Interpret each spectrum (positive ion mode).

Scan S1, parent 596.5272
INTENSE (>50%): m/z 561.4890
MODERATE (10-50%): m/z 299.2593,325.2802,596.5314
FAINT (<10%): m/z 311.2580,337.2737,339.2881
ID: Ion formula C36H70NO5+; adduct and structure open. Class: Glycerolipids. Observed at 7.3 min.
Fragment ions: 299.2593 = C18H35O3+ | 311.2580 = C19H35O3+ | 337.2737 = C21H37O3+ | 339.2881 = C21H39O3+ | 561.4890 = C36H65O4+ (loss of H2O + NH3) | 596.5314 = C36H70NO5+ precursor

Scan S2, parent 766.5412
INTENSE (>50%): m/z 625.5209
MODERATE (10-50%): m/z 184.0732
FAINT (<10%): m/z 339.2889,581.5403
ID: Ion formula C43H77NO8P+; adduct and structure open. Class: Glycerophospholipids. Observed at 6.5 min.
Fragment ions: 184.0732 = C5H15NO4P+ | 339.2889 = C21H39O3+ | 625.5209 = C41H69O4+

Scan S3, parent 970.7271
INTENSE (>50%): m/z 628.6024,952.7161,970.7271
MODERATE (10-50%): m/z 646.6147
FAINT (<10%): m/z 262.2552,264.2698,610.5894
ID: Formula only (level 4): C54H99NO13, [M+H]+. Observed at 7.3 min.
Fragment ions: 264.2698 = C18H34N+ | 628.6024 = C42H78NO2+ | 646.6147 = C42H80NO3+ | 970.7271 = C54H100NO13+ precursor

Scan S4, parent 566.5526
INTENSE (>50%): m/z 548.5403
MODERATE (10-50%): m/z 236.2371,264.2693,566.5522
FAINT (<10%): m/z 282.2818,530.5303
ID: Ion C36H72NO3+, likely [M+H]+ of C36H71NO3; structure open. Class: Sphingolipids. Observed at 7.4 min.
Fragment ions: 236.2371 = C16H30N+ | 264.2693 = C18H34N+ | 530.5303 = C36H68NO+ (loss of 2 H2O) | 548.5403 = C36H70NO2+ (loss of H2O) | 566.5522 = C36H72NO3+ precursor

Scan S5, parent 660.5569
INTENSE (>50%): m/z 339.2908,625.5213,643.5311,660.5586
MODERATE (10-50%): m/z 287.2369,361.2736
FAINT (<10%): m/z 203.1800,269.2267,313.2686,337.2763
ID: Level 3: DG 18:1_20:4 | C41H70O5 | [M+NH4]+. Observed at 7.6 min.
Fragment ions: 203.1800 = C15H23+ | 269.2267 = C20H29+ | 287.2369 = C20H31O+ | 339.2908 = C21H39O3+ | 361.2736 = C23H37O3+ | 625.5213 = C41H69O4+ (loss of H2O + NH3) | 643.5311 = C41H71O5+ (loss of NH3) | 660.5586 = C41H74NO5+ precursor

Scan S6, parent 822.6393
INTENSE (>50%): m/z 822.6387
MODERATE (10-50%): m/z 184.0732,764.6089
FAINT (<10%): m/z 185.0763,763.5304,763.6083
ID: Level 3: PC O-40:5 | C48H88NO7P | [M+H]+. Sum composition; the individual chains are not resolved. Observed at 7.2 min.
Fragment ions: 184.0732 = C5H15NO4P+ | 764.6089 = C46H85O6P+• | 822.6387 = C48H89NO7P+ precursor

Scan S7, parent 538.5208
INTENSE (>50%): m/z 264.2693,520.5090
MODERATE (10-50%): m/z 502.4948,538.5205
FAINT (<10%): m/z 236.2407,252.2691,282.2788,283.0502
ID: [M+H]+ of Cer 18:1;O2/16:0, C34H67NO3 (rule-based lipid annotation). Observed at 6.8 min.
Fragment ions: 252.2691 = C17H34N+ | 264.2693 = C18H34N+ | 282.2788 = C18H36NO+ | 520.5090 = C34H66NO2+ (loss of H2O) | 538.5205 = C34H68NO3+ precursor

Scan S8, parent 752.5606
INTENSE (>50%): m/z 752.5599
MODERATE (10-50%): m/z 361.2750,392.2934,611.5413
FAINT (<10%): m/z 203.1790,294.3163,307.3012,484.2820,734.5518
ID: Lipid PE O-38:5 (C43H78NO7P, [M+H]+); chains and positions are not fixed. Observed at 7.3 min.
Fragment ions: 203.1790 = C15H23+ | 294.3163 = C20H40N+ | 307.3012 = C21H39O+ | 361.2750 = C23H37O3+ | 484.2820 = C25H43NO6P+ | 611.5413 = C41H71O3+ | 734.5518 = C43H77NO6P+ (loss of H2O) | 752.5599 = C43H79NO7P+ precursor

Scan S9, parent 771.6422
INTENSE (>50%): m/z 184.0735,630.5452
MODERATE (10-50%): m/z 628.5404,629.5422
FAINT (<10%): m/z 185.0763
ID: Level 3: SM 39:2;O2 | C44H87N2O6P | [M+H]+. Observed at 6.9 min.
Fragment ions: 184.0735 = C5H15NO4P+ | 628.5404 = C37H75NO4P+

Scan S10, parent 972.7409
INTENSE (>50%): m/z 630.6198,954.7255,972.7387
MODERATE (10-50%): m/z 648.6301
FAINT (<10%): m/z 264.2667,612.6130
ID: Lipid Hex2Cer 18:1;O2/24:1 (C54H101NO13, [M+H]+), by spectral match. Double-bond positions are not determined. Class: dihexosylceramide. Observed at 7.7 min.
Fragment ions: 630.6198 = C42H80NO2+ | 954.7255 = C54H100NO12+ (loss of H2O) | 972.7387 = C54H102NO13+ precursor

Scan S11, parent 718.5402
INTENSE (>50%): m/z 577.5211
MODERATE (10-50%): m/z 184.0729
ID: Ion formula C39H77NO8P+; adduct and structure open. Class: Glycerophospholipids. Observed at 6.8 min.
Fragment ions: 184.0729 = C5H15NO4P+ | 577.5211 = C37H69O4+

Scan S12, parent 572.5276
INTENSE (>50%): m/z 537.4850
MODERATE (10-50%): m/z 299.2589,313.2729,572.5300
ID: Lipid: DG 15:0_16:0 (C34H66O5, [M+NH4]+). Observed at 7.6 min.
Fragment ions: 299.2589 = C18H35O3+ | 313.2729 = C19H37O3+ | 537.4850 = C34H65O4+ (loss of H2O + NH3) | 572.5300 = C34H70NO5+ precursor

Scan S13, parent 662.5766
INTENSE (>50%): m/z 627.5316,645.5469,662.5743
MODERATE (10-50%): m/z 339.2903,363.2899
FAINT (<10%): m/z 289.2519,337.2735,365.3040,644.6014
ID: Level 3: DG 18:1_20:3 | C41H72O5 | [M+NH4]+. Double-bond positions are not determined. Observed at 7.8 min.
Fragment ions: 289.2519 = C20H33O+ | 337.2735 = C21H37O3+ | 339.2903 = C21H39O3+ | 363.2899 = C23H39O3+ | 365.3040 = C23H41O3+ | 627.5316 = C41H71O4+ (loss of H2O + NH3) | 645.5469 = C41H73O5+ (loss of NH3) | 662.5743 = C41H76NO5+ precursor

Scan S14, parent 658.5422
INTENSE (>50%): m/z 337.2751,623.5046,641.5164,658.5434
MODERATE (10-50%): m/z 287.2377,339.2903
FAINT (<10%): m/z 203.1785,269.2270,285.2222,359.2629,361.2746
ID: Fragments are those of a diacylglycerol. Mass fits DG 38:6, C41H68O5, as [M+NH4]+. Observed at 7.3 min.
Fragment ions: 203.1785 = C15H23+ | 269.2270 = C20H29+ | 285.2222 = C20H29O+ | 287.2377 = C20H31O+ | 337.2751 = C21H37O3+ | 339.2903 = C21H39O3+ | 361.2746 = C23H37O3+ | 623.5046 = C41H67O4+ (loss of H2O + NH3) | 641.5164 = C41H69O5+ (loss of NH3) | 658.5434 = C41H72NO5+ precursor

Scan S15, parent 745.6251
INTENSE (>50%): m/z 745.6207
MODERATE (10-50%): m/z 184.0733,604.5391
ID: sphingomyelin; SM 37:1;O2; C42H85N2O6P; [M+H]+. Only the total of carbons and double bonds is known. Observed at 6.9 min.
Fragment ions: 184.0733 = C5H15NO4P+ | 745.6207 = C42H86N2O6P+ precursor

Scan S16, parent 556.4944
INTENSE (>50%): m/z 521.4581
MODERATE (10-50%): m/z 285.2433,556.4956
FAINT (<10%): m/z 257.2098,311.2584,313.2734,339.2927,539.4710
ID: Ion C33H66NO5+, likely [M+NH4]+ of C33H62O5; structure open. Class: Glycerolipids. Observed at 6.9 min.
Fragment ions: 257.2098 = C15H29O3+ | 285.2433 = C17H33O3+ | 311.2584 = C19H35O3+ | 313.2734 = C19H37O3+ | 521.4581 = C33H61O4+ (loss of H2O + NH3) | 556.4956 = C33H66NO5+ precursor

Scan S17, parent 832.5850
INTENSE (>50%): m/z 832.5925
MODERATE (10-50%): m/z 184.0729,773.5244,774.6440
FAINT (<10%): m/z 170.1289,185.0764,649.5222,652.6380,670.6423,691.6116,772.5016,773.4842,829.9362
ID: Fragments are those of a phosphatidylcholine. Mass fits PC 40:7, C48H82NO8P, as [M+H]+. Only the total of carbons and double bonds is known. Observed at 7.6 min.
Fragment ions: 184.0729 = C5H15NO4P+ | 652.6380 = C45H82NO+ | 832.5925 = C48H83NO8P+ precursor

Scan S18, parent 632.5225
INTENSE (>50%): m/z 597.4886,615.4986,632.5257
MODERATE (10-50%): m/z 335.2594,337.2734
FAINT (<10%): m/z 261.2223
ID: Ion C39H70NO5+, likely [M+NH4]+ of C39H66O5; structure open. Class: Glycerolipids. Observed at 6.9 min.
Fragment ions: 261.2223 = C18H29O+ | 335.2594 = C21H35O3+ | 337.2734 = C21H37O3+ | 597.4886 = C39H65O4+ (loss of H2O + NH3) | 615.4986 = C39H67O5+ (loss of NH3) | 632.5257 = C39H70NO5+ precursor

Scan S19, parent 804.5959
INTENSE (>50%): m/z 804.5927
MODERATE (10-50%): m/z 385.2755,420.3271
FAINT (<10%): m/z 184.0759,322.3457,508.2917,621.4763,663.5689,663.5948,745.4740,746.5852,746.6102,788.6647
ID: Ion formula C47H83NO7P+; adduct and structure open. Class: Glycerophospholipids. Observed at 7.7 min.
Fragment ions: 184.0759 = C12H10NO+ | 322.3457 = C22H44N+ | 385.2755 = C25H37O3+ | 420.3271 = C29H42NO+ | 746.5852 = C45H81NO5P+ (loss of C2H2O2) | 804.5927 = C47H83NO7P+ precursor

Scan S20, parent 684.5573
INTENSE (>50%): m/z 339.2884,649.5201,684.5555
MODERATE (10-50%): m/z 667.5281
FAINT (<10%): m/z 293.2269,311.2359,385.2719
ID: Fragments are those of a diacylglycerol. Mass fits DG 18:1_22:6, C43H70O5, as [M+NH4]+. Observed at 7.5 min.
Fragment ions: 293.2269 = C22H29+ | 311.2359 = C22H31O+ | 339.2884 = C21H39O3+ | 385.2719 = C25H37O3+ | 649.5201 = C43H69O4+ (loss of H2O + NH3) | 667.5281 = C43H71O5+ (loss of NH3) | 684.5555 = C43H74NO5+ precursor

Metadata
Sample: method: reversed-phase LC-MS positive mode QTOF; run type: pooled QC
Project: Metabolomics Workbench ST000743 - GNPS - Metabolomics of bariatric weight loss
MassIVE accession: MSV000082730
